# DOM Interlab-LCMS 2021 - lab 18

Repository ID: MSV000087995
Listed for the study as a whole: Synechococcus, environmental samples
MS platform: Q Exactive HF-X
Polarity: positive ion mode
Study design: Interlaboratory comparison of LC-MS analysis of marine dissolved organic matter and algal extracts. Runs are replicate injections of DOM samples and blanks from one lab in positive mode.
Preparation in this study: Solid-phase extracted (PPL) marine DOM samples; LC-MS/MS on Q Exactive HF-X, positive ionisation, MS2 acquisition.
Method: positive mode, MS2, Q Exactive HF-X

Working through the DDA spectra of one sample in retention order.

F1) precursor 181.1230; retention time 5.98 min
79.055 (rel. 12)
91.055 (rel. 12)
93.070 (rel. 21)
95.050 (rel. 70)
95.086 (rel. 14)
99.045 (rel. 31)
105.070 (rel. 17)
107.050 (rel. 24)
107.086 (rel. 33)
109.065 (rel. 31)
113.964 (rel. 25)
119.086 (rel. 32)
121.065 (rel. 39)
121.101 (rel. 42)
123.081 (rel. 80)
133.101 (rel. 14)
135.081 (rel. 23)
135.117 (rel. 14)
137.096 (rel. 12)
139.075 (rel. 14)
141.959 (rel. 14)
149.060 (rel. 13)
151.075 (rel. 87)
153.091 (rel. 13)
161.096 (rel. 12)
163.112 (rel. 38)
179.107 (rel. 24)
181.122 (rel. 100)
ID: Ion formula C11H17O2+; adduct and structure open.
Assigned peaks: 181.122 C11H17O2+ precursor; 163.112 C11H15O+ loss of H2O; 153.091 C9H13O2+ loss of C2H4; 151.075 C9H11O2+ loss of C2H6; 139.075 C8H11O2+ loss of C3H6; 137.096 C9H13O+ loss of C2H4O; 135.117 C10H15+ loss of CH2O2; 135.081 C9H11O+ loss of C2H6O; 133.101 C10H13+ loss of CH4O2; 123.081 C8H11O+ loss of C3H6O; 121.065 C8H9O+ loss of C3H8O; 119.086 C9H11+ loss of C2H6O2; 109.065 C7H9O+ loss of C4H8O; 107.086 C8H11+ loss of C3H6O2; 107.050 C7H7O+ loss of C4H10O; 105.070 C8H9+ loss of C3H8O2; 99.045 C5H7O2+ loss of C6H10; 95.086 C7H11+ loss of C4H6O2; 95.050 C6H7O+ loss of C5H10O; 93.070 C7H9+ loss of C4H8O2; 91.055 C7H7+ loss of C4H10O2; 79.055 C6H7+

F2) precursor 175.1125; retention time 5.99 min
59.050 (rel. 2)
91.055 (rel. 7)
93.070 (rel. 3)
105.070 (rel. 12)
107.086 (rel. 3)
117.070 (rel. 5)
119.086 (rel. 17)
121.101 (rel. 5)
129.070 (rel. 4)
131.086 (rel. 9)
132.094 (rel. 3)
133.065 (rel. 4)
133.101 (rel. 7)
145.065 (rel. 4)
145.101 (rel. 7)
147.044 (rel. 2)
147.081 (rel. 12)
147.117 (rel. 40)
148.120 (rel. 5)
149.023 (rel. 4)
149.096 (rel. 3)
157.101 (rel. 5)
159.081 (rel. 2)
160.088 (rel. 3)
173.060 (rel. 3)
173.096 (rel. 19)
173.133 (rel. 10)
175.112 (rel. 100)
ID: Ion formula C12H15O+; adduct and structure open.
Assigned peaks: 175.112 C12H15O+ precursor; 159.081 C11H11O+ loss of CH4; 157.101 C12H13+ loss of H2O; 149.096 C10H13O+ loss of C2H2; 147.117 C11H15+ loss of CO; 147.081 C10H11O+ loss of C2H4; 145.101 C11H13+ loss of CH2O; 145.065 C10H9O+ loss of C2H6; 133.101 C10H13+ loss of C2H2O; 133.065 C9H9O+ loss of C3H6; 131.086 C10H11+ loss of C2H4O; 129.070 C10H9+ loss of C2H6O; 119.086 C9H11+ loss of C3H4O; 117.070 C9H9+ loss of C3H6O; 107.086 C8H11+ loss of C4H4O; 105.070 C8H9+ loss of C4H6O; 93.070 C7H9+ loss of C5H6O; 91.055 C7H7+ loss of C5H8O; 59.050 C3H7O+

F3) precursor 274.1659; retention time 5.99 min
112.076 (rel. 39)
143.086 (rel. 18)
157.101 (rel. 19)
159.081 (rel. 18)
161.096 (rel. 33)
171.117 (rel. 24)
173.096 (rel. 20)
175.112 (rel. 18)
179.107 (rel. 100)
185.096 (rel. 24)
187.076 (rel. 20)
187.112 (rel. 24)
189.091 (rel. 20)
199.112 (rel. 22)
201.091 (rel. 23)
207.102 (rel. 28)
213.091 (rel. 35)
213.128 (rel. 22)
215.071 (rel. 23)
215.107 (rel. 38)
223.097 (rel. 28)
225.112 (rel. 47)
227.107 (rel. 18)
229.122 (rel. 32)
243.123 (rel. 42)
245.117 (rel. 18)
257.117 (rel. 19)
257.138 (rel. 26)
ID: Ion formula C13H24NO5+; adduct and structure open.
Assigned peaks: 257.138 C13H21O5+ loss of NH3; 243.123 C12H19O5+ loss of CH5N; 225.112 C12H17O4+ loss of CH7NO; 207.102 C12H15O3+ loss of CH9NO2; 189.091 C12H13O2+ loss of CH11NO3; 185.096 C13H13O+ loss of H11NO4; 179.107 C11H15O2+ loss of C2H9NO3; 175.112 C12H15O+ loss of CH9NO4; 173.096 C12H13O+; 161.096 C11H13O+; 159.081 C11H11O+; 157.101 C12H13+; 143.086 C11H11+

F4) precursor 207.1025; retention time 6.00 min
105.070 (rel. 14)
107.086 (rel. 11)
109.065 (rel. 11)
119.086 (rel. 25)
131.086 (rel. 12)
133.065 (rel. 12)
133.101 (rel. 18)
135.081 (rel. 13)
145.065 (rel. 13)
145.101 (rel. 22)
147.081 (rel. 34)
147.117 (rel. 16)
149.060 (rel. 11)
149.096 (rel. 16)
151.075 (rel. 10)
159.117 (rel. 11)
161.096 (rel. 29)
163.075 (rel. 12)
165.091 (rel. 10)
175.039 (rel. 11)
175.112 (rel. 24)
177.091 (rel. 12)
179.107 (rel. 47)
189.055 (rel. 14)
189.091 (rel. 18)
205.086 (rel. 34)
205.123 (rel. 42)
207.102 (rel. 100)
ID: Ion formula C12H15O3+; adduct and structure open.
Assigned peaks: 207.102 C12H15O3+ precursor; 189.091 C12H13O2+ loss of H2O; 179.107 C11H15O2+ loss of CO; 177.091 C11H13O2+ loss of CH2O; 165.091 C10H13O2+ loss of C2H2O; 163.075 C10H11O2+ loss of C2H4O; 161.096 C11H13O+ loss of CH2O2; 151.075 C9H11O2+ loss of C3H4O; 149.096 C10H13O+ loss of C2H2O2; 149.060 C9H9O2+ loss of C3H6O; 147.081 C10H11O+ loss of C2H4O2; 145.101 C11H13+ loss of CH2O3; 145.065 C10H9O+ loss of C2H6O2; 135.081 C9H11O+ loss of C3H4O2; 133.101 C10H13+ loss of C2H2O3; 133.065 C9H9O+ loss of C3H6O2; 131.086 C10H11+ loss of C2H4O3; 119.086 C9H11+ loss of C3H4O3; 109.065 C7H9O+ loss of C5H6O2; 107.086 C8H11+; 105.070 C8H9+

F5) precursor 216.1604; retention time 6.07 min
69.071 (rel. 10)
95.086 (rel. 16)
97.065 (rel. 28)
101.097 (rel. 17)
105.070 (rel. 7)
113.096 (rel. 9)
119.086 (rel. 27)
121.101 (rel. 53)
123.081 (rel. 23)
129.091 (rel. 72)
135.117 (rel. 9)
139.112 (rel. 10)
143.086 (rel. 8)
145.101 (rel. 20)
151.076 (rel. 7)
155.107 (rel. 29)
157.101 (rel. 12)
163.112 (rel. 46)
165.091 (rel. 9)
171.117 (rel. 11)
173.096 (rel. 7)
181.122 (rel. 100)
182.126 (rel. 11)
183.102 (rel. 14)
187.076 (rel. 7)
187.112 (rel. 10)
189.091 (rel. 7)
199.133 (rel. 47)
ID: Likely formula C11H18O3 ([M+NH4]+, ion C11H22NO3+).
Assigned peaks: 199.133 C11H19O3+ loss of NH3; 181.122 C11H17O2+ loss of H2O + NH3; 163.112 C11H15O+ loss of 2 H2O + NH3; 155.107 C9H15O2+ loss of C2H7NO; 145.101 C11H13+ loss of H9NO3; 139.112 C9H15O+ loss of C2H7NO2; 135.117 C10H15+ loss of CH7NO3; 129.091 C7H13O2+ loss of C4H9NO; 123.081 C8H11O+ loss of C3H11NO2; 119.086 C9H11+ loss of C2H11NO3; 113.096 C7H13O+; 105.070 C8H9+; 101.097 C6H13O+; 97.065 C6H9O+; 95.086 C7H11+; 69.071 C5H9+

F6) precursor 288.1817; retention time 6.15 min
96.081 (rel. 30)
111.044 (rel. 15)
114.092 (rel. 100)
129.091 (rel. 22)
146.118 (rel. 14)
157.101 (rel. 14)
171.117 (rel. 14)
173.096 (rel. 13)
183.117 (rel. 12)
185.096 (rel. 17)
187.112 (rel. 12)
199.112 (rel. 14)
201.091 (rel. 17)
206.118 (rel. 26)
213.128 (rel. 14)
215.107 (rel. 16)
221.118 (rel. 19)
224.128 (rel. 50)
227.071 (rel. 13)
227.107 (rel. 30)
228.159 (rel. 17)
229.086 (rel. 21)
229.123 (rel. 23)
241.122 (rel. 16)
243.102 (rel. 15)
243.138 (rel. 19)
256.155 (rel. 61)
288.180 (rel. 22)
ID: Likely formula C14H25NO5 ([M+H]+, ion C14H26NO5+).
Assigned peaks: 288.180 C14H26NO5+ precursor; 256.155 C13H22NO4+ loss of CH4O; 228.159 C12H22NO3+ loss of C2H4O2; 224.128 C12H18NO3+ loss of C2H8O2; 221.118 C13H17O3+ loss of CH9NO2; 206.118 C12H16NO2+ loss of C2H10O3; 199.112 C14H15O+ loss of H11NO4; 187.112 C13H15O+; 185.096 C13H13O+; 173.096 C12H13O+; 171.117 C13H15+; 157.101 C12H13+; 146.118 C7H16NO2+; 129.091 C7H13O2+; 114.092 C6H12NO+; 111.044 C6H7O2+; 96.081 C6H10N+

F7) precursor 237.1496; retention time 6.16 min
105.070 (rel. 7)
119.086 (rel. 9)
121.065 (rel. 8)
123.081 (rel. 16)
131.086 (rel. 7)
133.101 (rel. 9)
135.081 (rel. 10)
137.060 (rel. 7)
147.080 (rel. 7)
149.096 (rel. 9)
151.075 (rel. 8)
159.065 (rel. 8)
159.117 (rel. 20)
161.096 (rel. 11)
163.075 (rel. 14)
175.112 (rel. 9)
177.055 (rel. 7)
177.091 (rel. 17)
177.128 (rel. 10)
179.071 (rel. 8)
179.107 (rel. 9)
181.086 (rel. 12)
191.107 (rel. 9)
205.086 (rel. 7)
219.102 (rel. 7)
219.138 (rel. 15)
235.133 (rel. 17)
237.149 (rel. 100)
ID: Ion formula C14H21O3+; adduct and structure open.
Assigned peaks: 237.149 C14H21O3+ precursor; 219.138 C14H19O2+ loss of H2O; 191.107 C12H15O2+ loss of C2H6O; 181.086 C10H13O3+ loss of C4H8; 179.107 C11H15O2+ loss of C3H6O; 179.071 C10H11O3+ loss of C4H10; 177.128 C12H17O+ loss of C2H4O2; 177.091 C11H13O2+ loss of C3H8O; 175.112 C12H15O+ loss of C2H6O2; 163.075 C10H11O2+ loss of C4H10O; 161.096 C11H13O+ loss of C3H8O2; 159.117 C12H15+ loss of C2H6O3; 151.075 C9H11O2+ loss of C5H10O; 149.096 C10H13O+ loss of C4H8O2; 147.080 C10H11O+ loss of C4H10O2; 137.060 C8H9O2+; 135.081 C9H11O+; 133.101 C10H13+; 131.086 C10H11+; 123.081 C8H11O+; 121.065 C8H9O+; 119.086 C9H11+; 105.070 C8H9+

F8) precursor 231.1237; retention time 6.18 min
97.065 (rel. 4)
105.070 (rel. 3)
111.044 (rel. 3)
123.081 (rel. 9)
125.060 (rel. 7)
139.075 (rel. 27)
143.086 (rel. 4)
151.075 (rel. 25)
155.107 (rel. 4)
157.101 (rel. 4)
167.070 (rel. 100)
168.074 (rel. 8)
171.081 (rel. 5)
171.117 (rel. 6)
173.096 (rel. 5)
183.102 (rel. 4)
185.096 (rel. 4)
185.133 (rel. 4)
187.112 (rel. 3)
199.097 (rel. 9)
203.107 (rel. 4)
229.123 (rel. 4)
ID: Likely formula C11H18O5 ([M+H]+, ion C11H19O5+).
Assigned peaks: 199.097 C10H15O4+ loss of CH4O; 183.102 C10H15O3+ loss of CH4O2; 167.070 C9H11O3+ loss of C2H8O2; 151.075 C9H11O2+ loss of C2H8O3; 139.075 C8H11O2+ loss of C3H8O3; 125.060 C7H9O2+; 123.081 C8H11O+

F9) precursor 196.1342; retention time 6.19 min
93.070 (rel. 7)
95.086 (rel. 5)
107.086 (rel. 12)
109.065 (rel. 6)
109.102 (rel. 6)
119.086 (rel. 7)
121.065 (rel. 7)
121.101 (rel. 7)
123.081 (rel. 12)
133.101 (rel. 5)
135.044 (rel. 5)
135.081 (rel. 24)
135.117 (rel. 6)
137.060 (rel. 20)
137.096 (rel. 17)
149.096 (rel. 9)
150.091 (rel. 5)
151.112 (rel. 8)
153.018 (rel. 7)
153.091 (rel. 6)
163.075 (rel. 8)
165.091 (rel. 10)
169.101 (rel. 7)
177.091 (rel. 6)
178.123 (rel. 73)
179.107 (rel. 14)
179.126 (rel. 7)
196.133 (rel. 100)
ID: Ion formula C11H18NO2+; adduct and structure open.
Assigned peaks: 196.133 C11H18NO2+ precursor; 179.107 C11H15O2+ loss of NH3; 178.123 C11H16NO+ loss of H2O; 165.091 C10H13O2+ loss of CH5N; 153.091 C9H13O2+ loss of C2H5N; 151.112 C10H15O+ loss of CH3NO; 150.091 C9H12NO+ loss of C2H6O; 149.096 C10H13O+ loss of CH5NO; 137.096 C9H13O+ loss of C2H5NO; 137.060 C8H9O2+ loss of C3H9N; 135.117 C10H15+ loss of CH3NO2; 135.081 C9H11O+ loss of C2H7NO; 133.101 C10H13+ loss of CH5NO2; 123.081 C8H11O+ loss of C3H7NO; 121.065 C8H9O+ loss of C3H9NO; 119.086 C9H11+ loss of C2H7NO2; 109.102 C8H13+ loss of C3H5NO2; 109.065 C7H9O+ loss of C4H9NO; 107.086 C8H11+ loss of C3H7NO2; 95.086 C7H11+; 93.070 C7H9+

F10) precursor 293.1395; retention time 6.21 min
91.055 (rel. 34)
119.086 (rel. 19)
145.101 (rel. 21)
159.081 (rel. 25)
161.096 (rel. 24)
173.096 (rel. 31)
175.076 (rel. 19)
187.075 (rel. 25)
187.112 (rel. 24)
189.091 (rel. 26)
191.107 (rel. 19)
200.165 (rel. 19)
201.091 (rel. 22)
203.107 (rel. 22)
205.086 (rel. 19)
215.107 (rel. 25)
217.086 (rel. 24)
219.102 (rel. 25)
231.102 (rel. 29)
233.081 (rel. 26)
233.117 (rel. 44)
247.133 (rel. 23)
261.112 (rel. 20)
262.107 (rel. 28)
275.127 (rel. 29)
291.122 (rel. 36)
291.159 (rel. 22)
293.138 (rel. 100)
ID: Ion formula C16H21O5+; adduct and structure open.
Assigned peaks: 293.138 C16H21O5+ precursor; 275.127 C16H19O4+ loss of H2O; 261.112 C15H17O4+ loss of CH4O; 247.133 C15H19O3+ loss of CH2O2; 233.117 C14H17O3+ loss of C2H4O2; 233.081 C13H13O4+ loss of C3H8O; 231.102 C14H15O3+ loss of C2H6O2; 219.102 C13H15O3+ loss of C3H6O2; 217.086 C13H13O3+ loss of C3H8O2; 215.107 C14H15O2+ loss of C2H6O3; 205.086 C12H13O3+ loss of C4H8O2; 203.107 C13H15O2+ loss of C3H6O3; 201.091 C13H13O2+ loss of C3H8O3; 191.107 C12H15O2+; 189.091 C12H13O2+; 187.112 C13H15O+; 187.075 C12H11O2+; 175.076 C11H11O2+; 173.096 C12H13O+; 161.096 C11H13O+; 159.081 C11H11O+; 145.101 C11H13+; 119.086 C9H11+; 91.055 C7H7+

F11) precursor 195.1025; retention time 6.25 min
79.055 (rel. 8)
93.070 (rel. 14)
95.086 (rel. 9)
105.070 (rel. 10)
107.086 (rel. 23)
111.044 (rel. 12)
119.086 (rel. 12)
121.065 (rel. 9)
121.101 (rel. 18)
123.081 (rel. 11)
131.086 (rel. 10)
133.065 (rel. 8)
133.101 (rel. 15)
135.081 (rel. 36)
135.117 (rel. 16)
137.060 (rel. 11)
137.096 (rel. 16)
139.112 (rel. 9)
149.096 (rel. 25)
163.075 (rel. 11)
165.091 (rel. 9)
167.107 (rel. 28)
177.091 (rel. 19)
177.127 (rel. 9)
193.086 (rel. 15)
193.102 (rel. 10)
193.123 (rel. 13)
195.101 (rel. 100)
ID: Ion formula C11H15O3+; adduct and structure open.
Assigned peaks: 195.101 C11H15O3+ precursor; 177.091 C11H13O2+ loss of H2O; 167.107 C10H15O2+ loss of CO; 165.091 C10H13O2+ loss of CH2O; 163.075 C10H11O2+ loss of CH4O; 149.096 C10H13O+ loss of CH2O2; 139.112 C9H15O+ loss of C2O2; 137.096 C9H13O+ loss of C2H2O2; 137.060 C8H9O2+ loss of C3H6O; 135.081 C9H11O+ loss of C2H4O2; 133.101 C10H13+ loss of CH2O3; 133.065 C9H9O+ loss of C2H6O2; 131.086 C10H11+ loss of CH2O2 + H2O; 123.081 C8H11O+ loss of C3H4O2; 121.065 C8H9O+ loss of C3H6O2; 119.086 C9H11+ loss of C2H4O3; 111.044 C6H7O2+ loss of C5H8O; 107.086 C8H11+ loss of C3H4O3; 105.070 C8H9+ loss of C3H6O3; 95.086 C7H11+; 93.070 C7H9+; 79.055 C6H7+

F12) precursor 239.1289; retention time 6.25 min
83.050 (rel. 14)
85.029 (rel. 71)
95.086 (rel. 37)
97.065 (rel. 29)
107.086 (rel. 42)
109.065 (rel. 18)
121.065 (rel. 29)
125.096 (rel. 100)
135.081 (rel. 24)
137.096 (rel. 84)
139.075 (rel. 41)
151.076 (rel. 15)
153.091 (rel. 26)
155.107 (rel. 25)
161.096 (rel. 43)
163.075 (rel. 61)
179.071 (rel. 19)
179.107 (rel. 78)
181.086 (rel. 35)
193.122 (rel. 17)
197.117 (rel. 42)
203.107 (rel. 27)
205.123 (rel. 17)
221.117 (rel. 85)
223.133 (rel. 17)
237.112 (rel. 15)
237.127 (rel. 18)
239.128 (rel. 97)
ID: Likely formula C13H18O4 ([M+H]+, ion C13H19O4+).
Assigned peaks: 239.128 C13H19O4+ precursor; 221.117 C13H17O3+ loss of H2O; 203.107 C13H15O2+ loss of 2 H2O; 197.117 C11H17O3+ loss of C2H2O; 193.122 C12H17O2+ loss of CH2O2; 181.086 C10H13O3+ loss of C3H6O; 179.107 C11H15O2+ loss of C2H4O2; 179.071 C10H11O3+ loss of C3H8O; 163.075 C10H11O2+ loss of C3H8O2; 161.096 C11H13O+ loss of C2H6O3; 155.107 C9H15O2+ loss of C4H4O2; 153.091 C9H13O2+ loss of C4H6O2; 151.076 C9H11O2+ loss of C4H8O2; 139.075 C8H11O2+; 137.096 C9H13O+; 135.081 C9H11O+; 125.096 C8H13O+; 121.065 C8H9O+; 109.065 C7H9O+; 107.086 C8H11+; 97.065 C6H9O+; 95.086 C7H11+; 85.029 C4H5O2+; 83.050 C5H7O+

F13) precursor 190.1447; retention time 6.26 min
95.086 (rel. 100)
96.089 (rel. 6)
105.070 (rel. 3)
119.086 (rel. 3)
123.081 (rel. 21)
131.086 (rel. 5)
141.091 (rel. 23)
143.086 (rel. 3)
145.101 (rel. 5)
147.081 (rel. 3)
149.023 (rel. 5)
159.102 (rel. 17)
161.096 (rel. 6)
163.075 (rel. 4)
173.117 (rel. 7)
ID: Likely formula C9H16O3 ([M+NH4]+, ion C9H20NO3+).
Assigned peaks: 173.117 C9H17O3+ loss of NH3; 159.102 C8H15O3+ loss of CH5N; 141.091 C8H13O2+ loss of CH7NO; 123.081 C8H11O+ loss of CH9NO2; 95.086 C7H11+ loss of C2H9NO3

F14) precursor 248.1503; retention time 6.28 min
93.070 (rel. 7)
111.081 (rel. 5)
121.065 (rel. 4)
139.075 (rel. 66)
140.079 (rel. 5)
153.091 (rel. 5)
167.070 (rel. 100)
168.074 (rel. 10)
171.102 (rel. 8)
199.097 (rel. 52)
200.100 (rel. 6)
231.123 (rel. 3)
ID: Likely formula C11H18O5 ([M+NH4]+, ion C11H22NO5+). Class: Keto acids and derivatives.
Assigned peaks: 199.097 C10H15O4+ loss of CH7NO; 171.102 C9H15O3+ loss of C2H7NO2; 167.070 C9H11O3+ loss of C2H11NO2; 153.091 C9H13O2+ loss of C2H9NO3; 139.075 C8H11O2+; 121.065 C8H9O+; 111.081 C7H11O+; 93.070 C7H9+

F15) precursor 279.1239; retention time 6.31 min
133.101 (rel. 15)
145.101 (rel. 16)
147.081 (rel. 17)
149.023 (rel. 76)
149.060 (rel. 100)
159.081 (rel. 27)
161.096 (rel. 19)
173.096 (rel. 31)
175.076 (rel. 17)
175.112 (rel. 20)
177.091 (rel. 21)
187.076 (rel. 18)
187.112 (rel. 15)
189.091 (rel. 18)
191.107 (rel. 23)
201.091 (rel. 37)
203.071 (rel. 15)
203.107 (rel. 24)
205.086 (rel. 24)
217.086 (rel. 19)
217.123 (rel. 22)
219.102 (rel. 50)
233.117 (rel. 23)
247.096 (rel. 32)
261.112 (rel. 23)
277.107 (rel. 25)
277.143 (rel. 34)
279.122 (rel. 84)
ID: Ion formula C15H19O5+; adduct and structure open.
Assigned peaks: 279.122 C15H19O5+ precursor; 261.112 C15H17O4+ loss of H2O; 247.096 C14H15O4+ loss of CH4O; 233.117 C14H17O3+ loss of CH2O2; 219.102 C13H15O3+ loss of C2H4O2; 217.123 C14H17O2+ loss of CH2O3; 217.086 C13H13O3+ loss of C2H6O2; 205.086 C12H13O3+ loss of C3H6O2; 203.107 C13H15O2+ loss of C2H4O3; 203.071 C12H11O3+ loss of C3H8O2; 201.091 C13H13O2+ loss of C2H6O3; 191.107 C12H15O2+ loss of C3H4O3; 189.091 C12H13O2+ loss of C3H6O3; 187.112 C13H15O+ loss of C2H4O4; 187.076 C12H11O2+ loss of C3H8O3; 177.091 C11H13O2+; 175.112 C12H15O+; 175.076 C11H11O2+; 173.096 C12H13O+; 161.096 C11H13O+; 159.081 C11H11O+; 149.060 C9H9O2+; 149.023 C8H5O3+; 147.081 C10H11O+; 145.101 C11H13+; 133.101 C10H13+

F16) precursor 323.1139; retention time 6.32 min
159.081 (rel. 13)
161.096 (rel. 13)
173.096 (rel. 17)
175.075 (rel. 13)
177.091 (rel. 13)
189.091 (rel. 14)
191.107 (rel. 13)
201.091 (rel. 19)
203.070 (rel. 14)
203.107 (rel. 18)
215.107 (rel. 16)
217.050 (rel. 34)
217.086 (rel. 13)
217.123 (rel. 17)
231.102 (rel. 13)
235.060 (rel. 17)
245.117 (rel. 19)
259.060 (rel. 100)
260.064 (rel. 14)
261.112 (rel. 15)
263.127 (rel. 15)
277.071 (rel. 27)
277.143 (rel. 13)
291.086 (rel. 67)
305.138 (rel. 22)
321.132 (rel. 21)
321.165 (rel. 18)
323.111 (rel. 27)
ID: Likely formula C16H18O7 ([M+H]+, ion C16H19O7+).
Assigned peaks: 323.111 C16H19O7+ precursor; 291.086 C15H15O6+ loss of CH4O; 277.071 C14H13O6+ loss of C2H6O; 261.112 C15H17O4+ loss of CH2O3; 259.060 C14H11O5+ loss of C2H8O2; 245.117 C15H17O3+ loss of CH2O4; 235.060 C12H11O5+ loss of C4H8O2; 231.102 C14H15O3+ loss of C2H4O4; 217.123 C14H17O2+; 217.086 C13H13O3+; 217.050 C12H9O4+; 215.107 C14H15O2+; 203.107 C13H15O2+; 203.070 C12H11O3+; 201.091 C13H13O2+; 191.107 C12H15O2+; 189.091 C12H13O2+; 177.091 C11H13O2+; 175.075 C11H11O2+; 173.096 C12H13O+; 161.096 C11H13O+; 159.081 C11H11O+

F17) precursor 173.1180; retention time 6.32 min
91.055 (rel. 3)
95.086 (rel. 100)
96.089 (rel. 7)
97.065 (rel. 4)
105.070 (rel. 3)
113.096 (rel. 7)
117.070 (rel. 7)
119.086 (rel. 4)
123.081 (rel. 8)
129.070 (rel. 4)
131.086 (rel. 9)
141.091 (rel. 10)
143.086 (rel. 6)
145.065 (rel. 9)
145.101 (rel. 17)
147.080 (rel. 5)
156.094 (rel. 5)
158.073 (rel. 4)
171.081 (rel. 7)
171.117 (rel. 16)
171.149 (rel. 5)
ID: Ion formula C9H17O3+; adduct and structure open. Another ion of the same compound would help confirm this.
Assigned peaks: 141.091 C8H13O2+ loss of CH4O; 123.081 C8H11O+ loss of CH6O2; 119.086 C9H11+ loss of 3 H2O; 113.096 C7H13O+ loss of C2H4O2; 97.065 C6H9O+ loss of C3H8O2; 95.086 C7H11+ loss of C2H6O3

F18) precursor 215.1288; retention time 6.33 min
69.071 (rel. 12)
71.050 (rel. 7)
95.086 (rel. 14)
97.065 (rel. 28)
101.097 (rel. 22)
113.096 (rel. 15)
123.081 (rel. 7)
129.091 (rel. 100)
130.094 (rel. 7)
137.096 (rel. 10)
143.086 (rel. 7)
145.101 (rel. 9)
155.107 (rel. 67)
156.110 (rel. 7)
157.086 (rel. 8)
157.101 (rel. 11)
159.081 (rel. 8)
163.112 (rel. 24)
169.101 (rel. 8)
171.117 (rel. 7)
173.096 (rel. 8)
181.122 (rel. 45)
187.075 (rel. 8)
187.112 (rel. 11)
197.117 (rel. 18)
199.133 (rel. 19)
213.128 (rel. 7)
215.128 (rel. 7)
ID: Ion formula C11H19O4+; adduct and structure open.
Assigned peaks: 215.128 C11H19O4+ precursor; 197.117 C11H17O3+ loss of H2O; 157.086 C8H13O3+ loss of C3H6O; 155.107 C9H15O2+ loss of C2H4O2; 143.086 C11H11+ loss of H8O4; 137.096 C9H13O+ loss of C2H6O3; 129.091 C7H13O2+ loss of C4H6O2; 123.081 C8H11O+ loss of C3H8O3; 113.096 C7H13O+; 101.097 C6H13O+; 97.065 C6H9O+; 95.086 C7H11+; 71.050 C4H7O+; 69.071 C5H9+

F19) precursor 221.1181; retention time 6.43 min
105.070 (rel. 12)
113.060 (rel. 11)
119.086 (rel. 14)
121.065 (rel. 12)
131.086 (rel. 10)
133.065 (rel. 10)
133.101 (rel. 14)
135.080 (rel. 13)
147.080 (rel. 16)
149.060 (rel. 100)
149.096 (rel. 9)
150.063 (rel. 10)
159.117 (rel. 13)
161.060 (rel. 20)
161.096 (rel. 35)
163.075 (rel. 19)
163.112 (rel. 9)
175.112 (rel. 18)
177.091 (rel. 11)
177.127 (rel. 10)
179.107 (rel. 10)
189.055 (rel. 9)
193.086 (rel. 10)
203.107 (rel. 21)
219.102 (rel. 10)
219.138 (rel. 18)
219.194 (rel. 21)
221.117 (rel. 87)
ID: Ion formula C13H17O3+; adduct and structure open.
Assigned peaks: 221.117 C13H17O3+ precursor; 203.107 C13H15O2+ loss of H2O; 193.086 C11H13O3+ loss of C2H4; 179.107 C11H15O2+ loss of C2H2O; 177.127 C12H17O+ loss of CO2; 177.091 C11H13O2+ loss of C2H4O; 175.112 C12H15O+ loss of CH2O2; 163.112 C11H15O+ loss of C2H2O2; 163.075 C10H11O2+ loss of C3H6O; 161.096 C11H13O+ loss of C2H4O2; 161.060 C10H9O2+ loss of C3H8O; 159.117 C12H15+ loss of CH2O3; 149.096 C10H13O+ loss of C3H4O2; 149.060 C9H9O2+ loss of C4H8O; 147.080 C10H11O+ loss of C3H6O2; 135.080 C9H11O+ loss of C4H6O2; 133.101 C10H13+ loss of C3H4O3; 133.065 C9H9O+ loss of C4H8O2; 131.086 C10H11+ loss of C3H6O3; 121.065 C8H9O+; 119.086 C9H11+; 113.060 C6H9O2+; 105.070 C8H9+

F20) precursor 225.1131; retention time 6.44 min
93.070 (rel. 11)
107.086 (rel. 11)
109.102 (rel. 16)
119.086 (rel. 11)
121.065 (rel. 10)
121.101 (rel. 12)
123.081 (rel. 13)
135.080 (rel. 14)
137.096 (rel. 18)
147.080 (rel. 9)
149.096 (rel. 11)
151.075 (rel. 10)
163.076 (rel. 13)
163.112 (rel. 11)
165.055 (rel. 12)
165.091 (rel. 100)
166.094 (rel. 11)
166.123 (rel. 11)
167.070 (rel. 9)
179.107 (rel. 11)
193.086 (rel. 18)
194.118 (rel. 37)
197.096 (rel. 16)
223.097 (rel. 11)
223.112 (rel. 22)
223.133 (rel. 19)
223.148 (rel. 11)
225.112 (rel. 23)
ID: Ion formula C12H17O4+; adduct and structure open.
Ranked candidates for C12H16O4 [M+H]+: CC(=O)OC1CC2C(=O)C(=O)C1(C)C2(C)C: 0.20; CC(=O)OC1C2(C)CC(C(=O)C2=O)C1(C)C: 0.08; CC(=O)OC1CC2(C)C(=O)C(=O)C1C2(C)C: 0.04; something else: 0.68
Assigned peaks: 225.112 C12H17O4+ precursor; 193.086 C11H13O3+ loss of CH4O; 179.107 C11H15O2+ loss of CH2O2; 167.070 C9H11O3+ loss of C3H6O; 165.091 C10H13O2+ loss of C2H4O2; 165.055 C9H9O3+ loss of C3H8O; 163.112 C11H15O+ loss of CH2O3; 163.076 C10H11O2+ loss of C2H6O2; 151.075 C9H11O2+ loss of C3H6O2; 149.096 C10H13O+ loss of C2H4O3; 147.080 C10H11O+ loss of C2H6O3; 137.096 C9H13O+ loss of C3H4O3; 135.080 C9H11O+ loss of C3H6O3; 123.081 C8H11O+; 121.065 C8H9O+; 119.086 C9H11+; 109.102 C8H13+; 107.086 C8H11+; 93.070 C7H9+
